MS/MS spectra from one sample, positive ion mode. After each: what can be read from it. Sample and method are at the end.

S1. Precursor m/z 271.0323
s over 30%	92.0499 [C6H6N+ (*c1ccc(N)cc1)], 108.0448 [C6H6NO+ loss of C3H5N3OS2], 156.0119 [C6H6NO2S+ (*S(=O)(=O)c1ccc(N)cc1)]
m 10 to 30%	116.0281 [C3H6N3S+ loss of C6H5NO2S]
w up to 10%	65.0402, 93.0533, 109.0482, 110.0604 [C6H8NO+ loss of C3H3N3OS2], 157.0141
[M+H]+, C9H10N4O2S2, c1cc(S(=O)(=O)Nc2nnc(C)s2)ccc1N, sulfamethizole [level 2]. Compound class: Benzenoids / Benzene and substituted derivatives. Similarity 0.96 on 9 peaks. tR 2.7 min.

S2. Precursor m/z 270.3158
s over 30%	186.2218 [C12H28N+ loss of C6H12], 270.3158 [C18H40N+ precursor]
w up to 10%	102.1281 [C6H16N+ loss of C12H24], 148.0863, 184.2068 [C12H26N+ loss of C6H14], 187.2260, 226.2535 [C15H32N+ loss of C3H8], 230.1415, 254.2469
Ion formula C18H40N+; adduct and structure open. Likely class: Organonitrogen compounds. tR 12.2 min.

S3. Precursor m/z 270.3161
s over 30%	186.2220 [C12H28N+ loss of C6H12], 270.3158 [C18H40N+ precursor]
w up to 10%	102.1281 [C6H16N+ loss of C12H24], 184.2057 [C12H26N+ loss of C6H14], 187.2257
Ion formula C18H40N+; adduct and structure open. Likely class: Organonitrogen compounds. tR 6.2 min.

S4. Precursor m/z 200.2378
s over 30%	116.1442 [C7H18N+ loss of C6H12], 200.2383 [C13H30N+ precursor]
w up to 10%	74.9308, 116.9980, 117.1496, 122.9507, 140.9562, 144.9986, 156.9755, 158.9723, 163.1051, 174.9794, 176.9804
Ion formula C13H30N+; adduct and structure open. tR 4.7 min.

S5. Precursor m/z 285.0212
s over 30%	92.0498 [C6H6N+ (*c1ccc(N)cc1)], 108.0448 [C6H6NO+ loss of C4H4ClN3OS], 156.0116 [C6H6NO2S+ (*S(=O)(=O)c1ccc(N)cc1)]
m 10 to 30%	130.0172 [C4H5ClN3+ (*Nc1ccc(Cl)nn1)]
w up to 10%	65.0397 [C5H5+], 93.0531, 109.0478, 110.0602 [C6H8NO+ loss of C4H2ClN3OS], 157.0140
Level 2: Sulfachloropyridazine | C10H9ClN4O2S | [M+H]+ | c1(S(=O)(=O)Nc2ccc(Cl)nn2)ccc(N)cc1. Compound class: Benzenoids / Benzene and substituted derivatives. tR 3.1 min.

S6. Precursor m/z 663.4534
s over 30%	439.2031 [C26H32O4P+], 495.2657 [C30H40O4P+ loss of C12H24], 496.2705, 551.3285 [C34H48O4P+ loss of C8H16], 607.3909 [C38H56O4P+ loss of C4H8]
m 10 to 30%	552.3322, 608.3939, 663.4540 [C42H64O4P+ precursor]
w up to 10%	383.1413 [C22H24O4P+], 440.2064, 497.2734, 553.3357, 609.3961
Level 2: Tris(2,4-di-tert-butylphenyl)phosphate | C42H63O4P | [M+H]+ | CC(C)(C)c1ccc(OP(=O)(Oc2ccc(C(C)(C)C)cc2C(C)(C)C)Oc2ccc(C(C)(C)C)cc2C(C)(C)C)c(C(C)(C)C)c1. (Organic acids and derivatives / Organic phosphoric acids and derivatives). tR 11.3 min.

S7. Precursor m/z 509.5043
s over 30%	254.2485 [C16H32NO+], 255.2513, 282.2795 [C18H36NO+]
m 10 to 30%	226.2128, 253.2667, 271.2734 [C16H35N2O+], 281.2948 [C18H37N2+], 283.2826, 299.3047 [C18H39N2O+]
w up to 10%	123.0422, 135.9710, 163.0744, 165.0877, 182.1475, 211.1490, 219.1373, 223.0961, 225.0724, 226.8960, 267.1222, 300.3099, 310.3118 [C20H40NO+ loss of C12H25NO], 311.3142, 318.7832, 319.2024, 319.7971, 325.8102, 334.8044, 336.8056, 337.8088, 363.7887, 379.7985, 381.7978, 422.8055, 426.8006, 509.5034 [C32H65N2O2+ precursor]
Likely formula C32H64N2O2 ([M+H]+, ion C32H65N2O2+). Likely class: Fatty Acyls. tR 10.6 min.
Possible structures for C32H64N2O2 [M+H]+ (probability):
N-[2-(tetradecanoylamino)ethyl]hexadecanamide, CCCCCCCCCCCCCCCC(=O)NCCNC(=O)CCCCCCCCCCCCC 50%
none of these 50%

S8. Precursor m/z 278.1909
s over 30%	91.0547 [C7H7+ benzyl/tropylium], 105.0703 [C8H9+ loss of C12H15N], 117.0703 [C9H9+ loss of C11H15N], 155.0860 [C12H11+ loss of C8H13N], 179.0856 [C14H11+ loss of C6H13N], 191.0859 [C15H11+ loss of C5H13N], 204.0934, 205.1013 [C16H13+ (*C=C1c2ccccc2CCc2ccccc21)], 218.1095, 233.1329 [C18H17+ loss of C2H7N], 278.1907 [C20H24N+ precursor]
m 10 to 30%	115.0548 [C9H7+ loss of C11H17N], 129.0702 [C10H9+ loss of C10H15N], 178.0782, 192.0913, 193.1008 [C15H13+ loss of C5H11N], 203.0858, 219.1131, 234.1362
w up to 10%	84.0812 [C5H10N+ loss of C15H14], 92.0583, 103.0547 [C8H7+ loss of C12H17N], 106.0736, 118.0736, 141.0704 [C11H9+ loss of C9H15N], 153.0703 [C12H9+ loss of C8H15N], 156.0893, 180.0892, 190.0779, 206.1048, 207.1165 [C16H15+ (*C=C1c2ccccc2CCc2ccccc21)], 217.1016, 231.1172
Putatively Amitriptyline (C20H23N, [M+H]+): CN(C)CCC=C1c2ccccc2CCc2ccccc21. (Benzenoids / Dibenzocycloheptenes). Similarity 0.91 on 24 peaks. tR 4.6 min.

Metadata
MS platform: maXis
Study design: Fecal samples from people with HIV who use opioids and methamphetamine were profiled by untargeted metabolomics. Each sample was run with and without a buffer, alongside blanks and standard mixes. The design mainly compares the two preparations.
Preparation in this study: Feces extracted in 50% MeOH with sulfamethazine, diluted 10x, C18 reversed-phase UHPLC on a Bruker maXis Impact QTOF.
This injection: method: C18 RP-UHPLC, Bruker maXis Impact; run type: standard; material: standard mix
Project: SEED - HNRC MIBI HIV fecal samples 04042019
